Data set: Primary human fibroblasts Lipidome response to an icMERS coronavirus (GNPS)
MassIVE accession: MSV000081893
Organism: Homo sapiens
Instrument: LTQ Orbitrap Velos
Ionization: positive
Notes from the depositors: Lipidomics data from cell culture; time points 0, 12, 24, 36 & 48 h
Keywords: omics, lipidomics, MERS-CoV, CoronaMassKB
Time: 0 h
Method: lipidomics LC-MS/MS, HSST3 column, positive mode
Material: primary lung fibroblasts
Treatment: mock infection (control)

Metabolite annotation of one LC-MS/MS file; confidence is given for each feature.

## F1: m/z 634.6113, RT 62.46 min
(93.0690,76)[C7H9+]  (95.0853,621)[C7H11+]  (96.0892,128)  (97.1009,381)[C7H13+]  (98.1038,70)  (107.0852,141)[C8H11+]  (109.1008,621)[C8H13+]  (111.1163,222)[C8H15+]  (121.0645,89)[C8H9O+]  (121.1007,239)[C9H13+]  (123.1163,414)[C9H15+]  (133.0855,225)  (135.1167,165)[C10H15+]  (137.0959,191)[C9H13O+]  (137.1317,150)[C10H17+]  (149.1323,100)[C11H17+]  (153.1264,97)[C10H17O+]  (184.0727,127)  (247.2058,176)[C17H27O+]  (250.2521,162)[C17H32N+]  (252.2687,132)[C17H34N+]  (264.2676,999)[C18H34N+]  (265.2709,784)  (266.2845,256)[C18H36N+]  (268.2625,98)[C17H34NO+]  (282.2790,201)[C18H36NO+]  (283.2811,197)  (284.2941,440)[C18H38NO+]  (291.2302,153)[C19H31O2+]  (312.3253,75)[C20H42NO+]  (340.3559,73)[C22H46NO+]  (364.3875,88)  (366.3351,71)[C23H44NO2+]  (368.3875,793)[C24H50NO+]  (588.6141,197)  (616.6425,434)
-> Level 3: Cer 18:1;O2/23:1 | C41H79NO3 | [M+H]+.

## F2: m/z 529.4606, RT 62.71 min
(147.0437,223)[C9H7O2+]  (165.0541,999)[C9H9O3+]  (175.1112,63)[C12H15O+]  (203.1061,232)[C13H15O2+]  (221.1165,830)[C13H17O3+]  (259.1685,512)[C17H23O2+]  (277.1791,33)  (485.4533,33)
-> Likely formula C35H60O3 ([M+H]+, ion C35H61O3+). Class: Fatty Acyls. Estimated probability 0.99.
Possible structures for C35H60O3 [M+H]+ (probability): CCCCCCCCCCCCCCCCCCOC(=O)C=Cc1cc(C(C)(C)C)c(O)c(C(C)(C)C)c1 53%; not listed 47%

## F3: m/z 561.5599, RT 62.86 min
(95.0854,602)[C7H11+]  (97.1010,552)[C7H13+]  (107.0854,104)[C8H11+]  (109.1010,999)[C8H13+]  (111.1167,487)[C8H15+]  (113.0594,217)[C6H9O2+]  (121.1009,184)[C9H13+]  (123.0804,106)[C8H11O+]  (123.1165,951)[C9H15+]  (125.1322,257)[C9H17+]  (135.1165,172)[C10H15+]  (137.0957,186)[C9H13O+]  (137.1321,925)[C10H17+]  (141.0905,176)[C8H13O2+]  (149.1322,154)[C11H17+]  (151.1115,136)[C10H15O+]  (151.1478,460)[C11H19+]  (155.1061,181)[C9H15O2+]  (161.1320,102)[C12H17+]  (163.1476,157)[C12H19+]  (165.1270,200)[C11H17O+]  (165.1633,362)[C12H21+]  (179.1426,172)[C12H19O+]  (179.1790,264)[C13H23+]  (183.1374,414)[C11H19O2+]  (189.1631,112)[C14H21+]  (193.1582,139)[C13H21O+]  (193.1944,141)[C14H25+]  (197.1529,123)[C12H21O2+]  (207.1739,165)[C14H23O+]  (207.2103,116)[C15H27+]  (221.1892,123)[C15H25O+]  (225.1847,107)[C14H25O2+]  (249.2202,141)[C17H29O+]  (340.3923,129)  (543.5491,296)[C38H71O+ (loss of H2O)]
-> Ion formula probably C38H73O2+. Estimated probability 0.78.

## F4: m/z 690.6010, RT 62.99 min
(93.0697,88)[C7H9+]  (95.0853,532)[C7H11+]  (97.0656,77)  (97.1011,276)[C7H13+]  (105.0698,91)[C8H9+]  (107.0860,112)[C8H11+]  (109.1009,429)[C8H13+]  (110.0964,74)  (111.1166,223)[C8H15+]  (119.0850,79)[C9H11+]  (121.1006,222)[C9H13+]  (123.1164,473)[C9H15+]  (133.0858,117)  (133.1010,100)[C10H13+]  (135.1167,158)[C10H15+]  (137.1319,135)[C10H17+]  (140.1429,191)  (147.1161,93)[C11H15+]  (149.1313,109)[C11H17+]  (166.1583,203)[C11H20N+]  (184.0728,999)[C9H12O4+•]  (194.1534,147)[C12H20NO+]  (212.1630,83)[C12H22NO2+]  (217.1943,82)[C16H25+]  (297.2568,96)[C22H33+]  (315.2674,264)[C22H35O+]  (341.3040,832)[C21H41O3+]  (350.3753,155)[C24H48N+]  (365.3406,772)[C24H45O2+]  (389.3033,530)[C25H41O3+]  (434.4704,94)[C30H60N+]  (619.5128,95)  (634.5383,165)[C39H72NO5+ (loss of C4H8)]  (655.5688,120)  (672.6664,335)  (690.5919,405)
-> The ion is best explained as C43H80NO5+.

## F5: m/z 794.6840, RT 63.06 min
(252.2683,138)[C17H34N+]  (264.2682,999)[C18H34N+]  (265.2716,143)  (282.2787,137)[C18H36NO+]  (368.3881,32)  (616.6382,45)[C42H82NO+]
-> Likely formula C48H93NO8 ([M+H-H2O]+, ion C48H92NO7+). Class: Sphingolipids. Estimated probability 0.99.

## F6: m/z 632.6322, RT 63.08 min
(252.2678,129)[C17H34N+]  (264.2678,999)[C18H34N+]  (282.2783,235)[C18H36NO+]  (632.6342,39)[C42H82NO2+ precursor]
-> ceramide; Cer 18:1;O2/24:0; C42H83NO3; [M+H-H2O]+.

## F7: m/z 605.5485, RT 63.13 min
(93.0697,40)[C7H9+]  (95.0854,449)[C7H11+]  (97.1010,255)[C7H13+]  (99.0802,18)  (107.0853,41)[C8H11+]  (109.1010,327)[C8H13+]  (111.0802,20)[C7H11O+]  (111.1166,145)[C8H15+]  (121.1010,162)[C9H13+]  (123.1165,183)[C9H15+]  (125.1322,42)[C9H17+]  (135.1165,147)[C10H15+]  (137.1321,90)[C10H17+]  (139.1113,15)  (149.1322,90)[C11H17+]  (153.1272,16)  (163.1477,39)[C12H19+]  (165.1633,48)[C12H21+]  (177.1634,17)  (179.1788,18)  (191.1792,17)  (239.2366,19)[C16H31O+]  (247.2412,77)[C18H31+]  (249.2570,21)[C18H33+]  (264.2679,93)  (265.2527,173)[C18H33O+]  (267.2675,84)[C18H35O+]  (282.2784,19)  (293.2832,26)[C20H37O+]  (341.3033,16)  (605.5490,999)[C39H73O4+ precursor]
-> The ion is C39H73O4+. Class: Glycerolipids. Estimated probability 1.00.

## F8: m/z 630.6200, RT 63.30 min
(252.2677,130)[C17H34N+]  (264.2679,999)[C18H34N+]  (282.2784,295)[C18H36NO+]  (612.6060,58)[C42H78NO+ (loss of H2O)]  (630.6163,180)[C42H80NO2+ precursor]
-> Likely formula C42H81NO3 ([M+H-H2O]+, ion C42H80NO2+). Estimated probability 0.99.

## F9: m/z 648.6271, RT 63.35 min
(93.8904,48)  (93.8932,53)  (95.0854,305)[C7H11+]  (97.1011,423)[C7H13+]  (106.0307,65)  (106.9041,87)  (106.9424,62)  (109.1011,451)[C8H13+]  (111.1166,425)[C8H15+]  (112.1203,89)  (123.1165,527)[C9H15+]  (125.1322,163)[C9H17+]  (137.1319,244)[C10H17+]  (151.1476,232)[C11H19+]  (165.1637,123)[C12H21+]  (180.9937,61)  (219.9008,62)  (226.2780,62)  (252.2657,143)  (264.2675,999)[C18H34N+]  (282.2786,307)[C18H36NO+]  (352.2403,69)  (380.7549,60)  (460.1582,72)  (461.3329,64)  (504.0060,78)  (548.5582,63)  (572.4167,58)  (630.6152,601)[C42H80NO2+ (loss of H2O)]
-> Lipid: Cer 18:1;O2/24:1 (C42H81NO3, [M+H]+).

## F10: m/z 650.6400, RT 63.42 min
(95.0855,574)[C7H11+]  (97.1009,421)[C7H13+]  (109.1010,573)[C8H13+]  (111.1168,439)[C8H15+]  (123.1167,473)[C9H15+]  (137.1325,222)[C10H17+]  (165.1622,125)  (184.0733,411)  (264.2680,459)[C18H34N+]  (265.2693,351)  (266.2721,161)  (266.8030,140)  (268.2996,157)[C18H38N+]  (269.1585,116)  (273.8221,108)  (282.2800,205)[C18H36NO+]  (284.2964,185)  (286.9373,122)  (300.3243,221)[C19H42NO+]  (324.3625,217)[C22H46N+]  (356.3866,148)[C23H50NO+]  (384.3857,151)  (481.8246,149)  (545.9869,138)  (587.6010,181)  (632.6120,401)  (632.6789,999)
-> Fragments are those of a ceramide. Mass fits Cer 18:1;O2/24:0, C42H83NO3, as [M+H]+.

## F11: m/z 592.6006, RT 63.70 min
(95.0852,58)[C7H11+]  (97.1010,42)[C7H13+]  (109.1008,53)[C8H13+]  (111.1165,37)[C8H15+]  (121.1007,23)[C9H13+]  (123.1166,59)[C9H15+]  (135.1160,20)  (137.1320,32)[C10H17+]  (212.2357,17)  (252.2676,140)[C17H34N+]  (265.2517,100)[C18H33O+]  (267.2679,33)[C18H35O+]  (270.2778,42)[C17H36NO+]  (295.2985,114)[C20H39O+]  (298.3096,26)[C19H40NO+]  (308.3298,24)[C21H42N+]  (326.3040,17)  (326.3413,24)[C21H44NO+]  (354.3715,19)  (364.3939,19)  (534.3494,17)  (564.6065,535)[C38H78NO+ (loss of CO)]  (574.5921,168)[C39H76NO+ (loss of H2O)]  (592.5980,999)[C39H78NO2+ precursor]
-> The ion is C39H78NO2+. Estimated probability 0.98.

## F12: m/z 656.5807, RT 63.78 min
(95.0854,149)[C7H11+]  (109.1010,142)[C8H13+]  (123.1165,45)[C9H15+]  (165.1633,30)  (183.1739,221)[C12H23O+]  (250.2522,33)  (252.2679,77)[C17H34N+]  (262.2524,285)[C18H32N+]  (264.2679,676)[C18H34N+]  (280.2627,59)[C18H34NO+]  (282.2784,132)[C18H36NO+]  (290.2836,45)[C20H36N+]  (292.2992,38)  (411.3460,106)[C25H47O4+]  (439.3770,999)[C27H51O4+]  (467.4084,100)[C29H55O4+]
-> The ion is C39H78NO6+. Class: Glycerolipids. Estimated probability 1.00.

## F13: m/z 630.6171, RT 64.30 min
(250.2523,118)[C17H32N+]  (252.2680,41)[C17H34N+]  (262.2524,999)[C18H32N+]  (264.2679,359)[C18H34N+]  (280.2627,226)[C18H34NO+]  (282.2784,71)[C18H36NO+]  (368.3880,42)[C24H50NO+]  (612.6061,33)  (630.6144,54)[C42H80NO2+ precursor]
-> [M+H-H2O]+ of Cer 42:2;O2, C42H81NO3 (rule-based lipid annotation).

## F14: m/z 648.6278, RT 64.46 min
(95.0853,92)[C7H11+]  (97.1009,100)[C7H13+]  (109.1010,123)[C8H13+]  (111.1166,104)[C8H15+]  (121.1006,40)  (123.1165,85)[C9H15+]  (125.1320,39)  (137.1321,52)[C10H17+]  (151.1478,63)[C11H19+]  (252.2677,257)[C17H34N+]  (264.2678,999)[C18H34N+]  (282.2782,188)[C18H36NO+]  (592.5291,43)  (630.6110,56)
-> Level 3: Cer 18:1;O2/24:1 | C42H81NO3 | [M+H]+. Double-bond positions are not determined.

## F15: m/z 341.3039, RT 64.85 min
(95.0854,97)[C7H11+]  (97.1011,52)[C7H13+]  (103.0752,14)[C5H11O2+]  (109.1010,76)[C8H13+]  (111.1167,28)[C8H15+]  (117.0909,6)[C6H13O2+]  (123.1166,40)[C9H15+]  (125.1323,6)[C9H17+]  (135.1167,5)[C10H15+]  (137.1321,18)[C10H17+]  (151.1478,7)[C11H19+]  (249.2572,8)[C18H33+ (loss of C3H8O3)]  (267.2677,25)[C18H35O+ (loss of C3H6O2)]  (285.2782,92)[C18H37O2+ (loss of C3H4O)]  (324.9858,6)  (341.3040,999)[C21H41O3+ precursor]
-> The ion is C21H41O3+. Class: Glycerolipids. Estimated probability 1.00.

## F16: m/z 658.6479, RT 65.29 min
(252.2681,128)[C17H34N+]  (264.2681,999)[C18H34N+]  (282.2787,191)[C18H36NO+]  (292.2994,99)[C20H38N+]
-> [M+H-H2O]+ of Cer 18:1;O2/26:1, C44H85NO3 (rule-based lipid annotation).

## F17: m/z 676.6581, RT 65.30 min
(95.0853,376)[C7H11+]  (97.1011,394)[C7H13+]  (106.8940,111)  (107.0853,134)[C8H11+]  (109.1009,466)[C8H13+]  (111.1165,335)[C8H15+]  (121.1010,215)[C9H13+]  (123.1166,391)[C9H15+]  (125.0597,103)[C7H9O2+]  (135.1164,142)[C10H15+]  (137.1317,304)[C10H17+]  (140.1424,97)[C9H18N+]  (149.1331,113)[C11H17+]  (151.1479,196)[C11H19+]  (158.0609,93)  (181.1221,83)[C11H17O2+]  (184.0723,266)  (193.9491,82)  (228.9225,94)  (264.2681,418)[C18H34N+]  (268.2994,84)[C18H38N+]  (282.2776,108)[C18H36NO+]  (308.3309,123)[C21H42N+]  (340.3658,113)  (351.3365,463)  (352.3413,180)  (352.3969,86)  (364.3904,156)  (463.5089,91)  (526.8182,86)  (596.4613,91)  (630.6610,325)  (643.9167,90)  (657.6639,193)  (658.6616,999)  (659.6460,104)
-> [M+H]+ of Cer 18:1;O2/26:1, C44H85NO3 (rule-based lipid annotation).

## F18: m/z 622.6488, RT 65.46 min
(95.0855,10)[C7H11+]  (97.0648,7)  (97.1011,7)  (109.1012,10)[C8H13+]  (265.2523,19)[C18H33O+]  (267.2679,181)[C18H35O+]  (295.2992,12)[C20H39O+]  (296.3307,18)[C20H42N+]  (300.3257,22)[C19H42NO+]  (310.3100,18)[C20H40NO+]  (323.3303,235)[C22H43O+]  (352.3929,18)[C24H50N+]  (356.3886,18)[C23H50NO+]  (366.3730,16)[C24H48NO+]  (593.6440,8)  (604.6397,62)[C41H82NO+ (loss of H2O)]  (622.6486,999)[C41H84NO2+ precursor]
-> Ion formula probably C41H84NO2+. Estimated probability 0.86.
